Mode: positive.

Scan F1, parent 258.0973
* 73.0287 [4] C3H5O2+
* 81.0338 [10] C5H5O+
* 85.0286 [54] C4H5O2+
* 87.0443 [4] C4H7O2+
* 91.0393 [3] C3H7O3+
* 97.0286 [18] C5H5O2+
* 98.9755 [13]
* 99.0442 [5] C5H7O2+
* 102.0915 [13] C5H12NO+
* 109.0286 [8] C6H5O2+
* 116.9861 [12]
* 125.0239 [5] C6H5O3+
* 127.0391 [19] C6H7O3+
* 128.9860 [4]
* 134.9968 [7]
* 145.0497 [7] C6H9O4+
* 146.9972 [4]
* 153.0185 [15] C7H5O4+
* 155.0341 [5] C7H7O4+
* 158.9968 [7]
* 161.0123 [4]
* 163.0261 [18] C8H5NO3+•
* 170.9966 [4]
* 177.0072 [7]
* 181.0140 [19] C8H5O5+ (loss of C3H11NO)
* 189.0070 [4]
* 194.0453 [8] C9H8NO4+ (loss of C2H8O2)
* 199.0240 [79] C8H7O6+ (loss of C3H9N)
* 201.0072 [6]
* 214.1078 [7] C10H16NO4+ (loss of CO2)
* 219.0180 [13]
* 222.0396 [3]
* 237.0285 [12]
* 240.0504 [6]
* 247.0489 [3]
* 258.0972 [100] precursor
Annotation: Best ion formula, uncertain: C11H16NO6+. Retention 116 s.

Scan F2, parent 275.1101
* 85.0286 [2] C4H5O2+
* 97.0286 [1]
* 113.0210 [21] C3H6NaO3+
* 114.0551 [1]
* 125.0710 [5]
* 185.0423 [23] C6H10NaO5+ (loss of C4H10O2)
* 201.0375 [1] C6H10NaO6+ (loss of C4H10O)
* 203.0533 [2] C6H12NaO6+ (loss of C4H8O)
* 243.0466 [3]
* 275.1100 [100] precursor
Annotation: Ion C10H20NaO7+, likely [M+Na]+ of C10H20O7; structure open. Class: Organooxygen compounds. Retention 132 s.

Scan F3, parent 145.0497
* 71.0133 [2]
* 71.0496 [27] C4H7O+ (loss of C2H2O3)
* 81.0338 [11] C5H5O+ (loss of CH2O2 + H2O)
* 83.0130 [4]
* 85.0287 [21] C4H5O2+ (loss of C2H4O2)
* 97.0286 [5] C5H5O2+ (loss of CH4O2)
* 99.0442 [100] C5H7O2+ (loss of CH2O2)
* 101.0234 [2]
* 121.9666 [2]
* 122.0193 [5]
* 127.0392 [23] C6H7O3+ (loss of H2O)
* 145.0499 [19] precursor
Annotation: The ion is C6H9O4+. Retention 123 s.

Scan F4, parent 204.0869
* 70.0655 [12] C4H8N+
* 72.0448 [3]
* 73.0288 [5] C3H5O2+
* 81.0338 [4] C5H5O+
* 84.0446 [100] C4H6NO+
* 85.0286 [17] C4H5O2+
* 86.0966 [3]
* 87.0441 [3]
* 96.0445 [19] C5H6NO+
* 97.0285 [22] C5H5O2+
* 98.0602 [10] C5H8NO+
* 98.0965 [3]
* 99.0442 [5] C5H7O2+
* 102.0551 [7] C4H8NO2+
* 103.0391 [18] C4H7O3+
* 109.0284 [3]
* 110.0601 [6] C6H8NO+ (loss of C2H6O4)
* 112.0759 [5] C6H10NO+ (loss of C2H4O4)
* 114.0551 [40] C5H8NO2+ (loss of C3H6O3)
* 115.0393 [3]
* 116.0705 [3]
* 126.0551 [62] C6H8NO2+ (loss of C2H6O3)
* 127.0397 [4]
* 130.0653 [3]
* 131.0681 [3]
* 138.0552 [28] C7H8NO2+ (loss of CH6O3)
* 140.0708 [4]
* 140.1070 [3]
* 144.0657 [21] C6H10NO3+ (loss of C2H4O2)
* 156.0659 [5] C7H10NO3+ (loss of CH4O2)
* 158.0811 [27] C7H12NO3+ (loss of CH2O2)
* 158.1178 [35]
* 168.0658 [10] C8H10NO3+ (loss of 2 H2O)
* 186.0762 [13] C8H12NO4+ (loss of H2O)
* 186.1120 [3]
* 204.0866 [63] precursor
Annotation: The ion is C8H14NO5+. Class: Organooxygen compounds. Retention 131 s.

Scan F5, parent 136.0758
* 91.0543 [100] C7H7+ (loss of CH3NO)
* 94.0404 [2]
* 107.0492 [4]
* 109.0649 [2]
* 118.0652 [4] C8H8N+ (loss of H2O)
* 119.0493 [43] C8H7O+ (loss of NH3)
* 136.0757 [44] precursor
Annotation: The ion is C8H10NO+. Possibly formed in the source. Retention 113 s.

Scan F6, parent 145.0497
* 71.0495 [27] C4H7O+ (loss of C2H2O3)
* 81.0337 [11] C5H5O+ (loss of CH2O2 + H2O)
* 83.0129 [3]
* 85.0286 [17] C4H5O2+ (loss of C2H4O2)
* 97.0286 [4] C5H5O2+ (loss of CH4O2)
* 99.0442 [100] C5H7O2+ (loss of CH2O2)
* 101.0235 [3]
* 122.0194 [5]
* 127.0391 [23] C6H7O3+ (loss of H2O)
* 145.0497 [18] precursor
Annotation: The ion is C6H9O4+. Retention 133 s.

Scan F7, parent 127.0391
* 71.0132 [1] C3H3O2+ (loss of C3H4O)
* 71.0496 [13] C4H7O+ (loss of C2O2)
* 81.0338 [39] C5H5O+ (loss of CH2O2)
* 81.0702 [1]
* 83.0130 [4] C4H3O2+ (loss of C2H4O)
* 83.0496 [2]
* 84.0811 [5]
* 84.9922 [1] C3HO3+ (loss of C3H6)
* 85.0286 [5] C4H5O2+ (loss of C2H2O)
* 95.0130 [2]
* 97.0286 [5]
* 98.9754 [1]
* 99.0442 [23] C5H7O2+ (loss of CO)
* 109.0286 [50] C6H5O2+ (loss of H2O)
* 110.0241 [1]
* 127.0392 [100] precursor
Annotation: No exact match. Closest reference: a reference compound, Cc1cc(O)c(C)o1 ([M+H]+ 113.0597), shifted by +13.9793 (+O -H2). 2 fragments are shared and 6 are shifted. Formula C6H6O3, [M+H]+. Likely change: CH2 oxidized to a carbonyl. The scaffold is a hypothesis. May be an in-source fragment of F3. Retention 123 s.

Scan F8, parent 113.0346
* 70.0291 [38] C3H4NO+ (loss of HNCO)
* 71.9297 [1]
* 72.9375 [1]
* 95.0129 [8]
* 95.0240 [3] C4H3N2O+ (loss of H2O)
* 96.0081 [28] C4H2NO2+ (loss of NH3)
* 113.0347 [100] precursor
Annotation: The ion is C4H5N2O2+. Class: Diazines. Retention 135 s.

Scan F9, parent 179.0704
* 84.0446 [3]
* 85.0480 [2]
* 91.0544 [17] C7H7+ (loss of C3H4O3)
* 119.0493 [65] C8H7O+ (loss of C2H4O2)
* 137.0599 [5] C8H9O2+ (loss of C2H2O)
* 147.0442 [100] C9H7O2+ (loss of CH4O)
* 151.0758 [2]
* 179.0703 [19] precursor
Annotation: The ion is C10H11O3+. Retention 120 s.
Structure candidates for C10H10O3 [M+H]+, most likely first: Methyl 4-hydroxycinnamate, COC(=O)C=Cc1ccc(O)cc1 0.30; Coniferyl aldehyde, COc1cc(C=CC=O)ccc1O 0.12; not listed 0.58

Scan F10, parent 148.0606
* 84.0447 [100] C4H6NO+ (loss of CH2O2 + H2O)
* 85.0286 [2]
* 102.0552 [25] C4H8NO2+ (loss of CH2O2)
* 120.0526 [3]
* 130.0295 [2]
* 130.0501 [18] C5H8NO3+ (loss of H2O)
* 148.0610 [4] precursor
Annotation: The ion is C5H10NO4+. Class: Carboxylic acids and derivatives. Retention 113 s.

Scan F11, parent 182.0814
* 91.0544 [21] C7H7+ (loss of C2H5NO3)
* 95.0493 [9] C6H7O+ (loss of C3H5NO2)
* 119.0494 [35] C8H7O+ (loss of CH5NO2)
* 123.0442 [48] C7H7O2+ (loss of C2H5NO)
* 136.0759 [100] C8H10NO+ (loss of CH2O2)
* 147.0443 [19] C9H7O2+ (loss of H2O + NH3)
* 165.0549 [33] C9H9O3+ (loss of NH3)
* 182.0813 [3] precursor
Annotation: The ion is C9H12NO3+. Class: Carboxylic acids and derivatives. Retention 117 s.

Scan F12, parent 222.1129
* 91.0544 [41] C7H7+
* 107.0493 [7] C7H7O+
* 118.0414 [12] C8H6O+•
* 119.0493 [71] C8H7O+
* 121.0651 [2]
* 131.0688 [2]
* 135.0442 [39] C8H7O2+ (loss of C4H9NO)
* 137.0599 [2]
* 150.0527 [2]
* 158.0804 [3]
* 159.0638 [5]
* 163.0393 [15] C9H7O3+ (loss of C3H9N)
* 164.9844 [2]
* 176.0909 [8]
* 178.1229 [50] C11H16NO+ (loss of CO2)
* 222.1130 [100] precursor
Annotation: The ion is C12H16NO3+. Retention 127 s.

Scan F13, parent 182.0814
* 91.0544 [21] C7H7+ (loss of C2H5NO3)
* 95.0493 [9] C6H7O+ (loss of C3H5NO2)
* 119.0494 [35] C8H7O+ (loss of CH5NO2)
* 123.0442 [47] C7H7O2+ (loss of C2H5NO)
* 136.0759 [100] C8H10NO+ (loss of CH2O2)
* 147.0443 [20] C9H7O2+ (loss of H2O + NH3)
* 165.0550 [33] C9H9O3+ (loss of NH3)
* 182.0816 [5] precursor
Annotation: The ion is C9H12NO3+. Class: Carboxylic acids and derivatives. Retention 126 s.

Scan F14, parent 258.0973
* 102.0915 [82] C5H12NO+
* 112.0394 [2]
* 125.0236 [2]
* 127.0391 [2]
* 153.0186 [3]
* 170.1178 [2]
* 181.0133 [3]
* 199.0238 [7] C8H7O6+ (loss of C3H9N)
* 214.1076 [11] C10H16NO4+ (loss of CO2)
* 240.0867 [4] C11H14NO5+ (loss of H2O)
* 258.0972 [100] precursor
Annotation: The ion is C11H16NO6+. Retention 130 s.

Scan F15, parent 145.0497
* 71.0132 [3]
* 71.0495 [25] C4H7O+ (loss of C2H2O3)
* 73.0288 [2]
* 81.0337 [14] C5H5O+ (loss of CH2O2 + H2O)
* 83.0130 [4] C4H3O2+ (loss of C2H6O2)
* 83.0494 [3]
* 85.0286 [49] C4H5O2+ (loss of C2H4O2)
* 97.0286 [15] C5H5O2+ (loss of CH4O2)
* 99.0442 [100] C5H7O2+ (loss of CH2O2)
* 101.0236 [5] C4H5O3+ (loss of C2H4O)
* 109.0285 [4] C6H5O2+ (loss of 2 H2O)
* 127.0392 [25] C6H7O3+ (loss of H2O)
* 145.0497 [23] precursor
Annotation: The ion is C6H9O4+. Retention 114 s.

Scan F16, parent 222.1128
* 91.0544 [38] C7H7+
* 98.9756 [2]
* 107.0493 [6] C7H7O+
* 116.9859 [2]
* 118.0414 [14] C8H6O+•
* 119.0493 [68] C8H7O+
* 121.0650 [2]
* 130.0654 [3] C9H8N+ (loss of C3H8O3)
* 131.0688 [9]
* 132.0446 [2]
* 133.0480 [4]
* 134.9968 [1]
* 135.0442 [34] C8H7O2+ (loss of C4H9NO)
* 137.0599 [7] C8H9O2+ (loss of C4H7NO)
* 158.0603 [3] C10H8NO+ (loss of C2H8O2)
* 158.0804 [6] C7H12NO3+ (loss of C5H4)
* 159.0639 [16]
* 163.0393 [15] C9H7O3+ (loss of C3H9N)
* 175.0869 [3]
* 176.0907 [27]
* 178.1229 [48] C11H16NO+ (loss of CO2)
* 204.0861 [2]
* 222.1131 [100] precursor
Annotation: The ion is C12H16NO3+. Retention 118 s.

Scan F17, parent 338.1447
* 81.0337 [13]
* 84.0446 [42] C4H6NO+
* 85.0286 [40] C4H5O2+
* 96.0445 [7]
* 97.0286 [44] C5H5O2+
* 98.0601 [10]
* 114.0551 [15] C5H8NO2+
* 122.0604 [6]
* 126.0551 [10] C6H8NO2+
* 127.0390 [15] C6H7O3+
* 130.0500 [31] C5H8NO3+
* 130.0865 [29] C6H12NO2+
* 131.0341 [25]
* 134.0600 [13]
* 136.0754 [6] C8H10NO+
* 138.0552 [8] C7H8NO2+
* 142.0500 [11] C6H8NO3+
* 143.0580 [5]
* 159.0656 [12]
* 162.0553 [15]
* 164.0709 [9] C9H10NO2+
* 176.0920 [31] C7H14NO4+
* 180.0658 [6] C9H10NO3+
* 188.0916 [7]
* 192.0660 [13] C10H10NO3+
* 208.0610 [29] C10H10NO4+
* 208.0968 [13] C11H14NO3+
* 210.0767 [6] C10H12NO4+
* 238.1075 [11] C12H16NO4+
* 254.1024 [86] C12H16NO5+ (loss of CH8O4)
* 256.1177 [8] C12H18NO5+ (loss of CH6O4)
* 274.1288 [13] C12H20NO6+ (loss of CH2O2 + H2O)
* 284.1139 [8] C13H18NO6+ (loss of 3 H2O)
* 302.1231 [100] C13H20NO7+ (loss of 2 H2O)
* 320.1340 [94] C13H22NO8+ (loss of H2O)
* 338.1447 [6] precursor
Annotation: Level 3: related to the [M+H]+ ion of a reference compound, O=CC(NC(CCC(=O)O)C(=O)O)C(O)C(O)C(O)CO, with +C2H4 (+28.0313 Da). 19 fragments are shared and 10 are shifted. That gives C13H23NO9 ([M+H]+). The formula is firmer than the structure. Retention 129 s.

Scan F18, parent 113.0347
* 70.0291 [38] C3H4NO+ (loss of HNCO)
* 71.9297 [1]
* 95.0241 [4] C4H3N2O+ (loss of H2O)
* 96.0081 [27] C4H2NO2+ (loss of NH3)
* 113.0347 [100] precursor
Annotation: The ion is C4H5N2O2+. Class: Diazines. Retention 125 s.

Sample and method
Organism listed for the study: Solanum lycopersicum
Mass spectrometer: Q Exactive
Study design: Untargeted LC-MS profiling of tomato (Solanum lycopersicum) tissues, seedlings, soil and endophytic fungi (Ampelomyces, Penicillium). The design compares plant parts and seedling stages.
Material: soil
Extract: methanol-water (1:1)
Method: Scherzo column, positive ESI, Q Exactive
Dataset: Tomato Endophyte Positive Mode
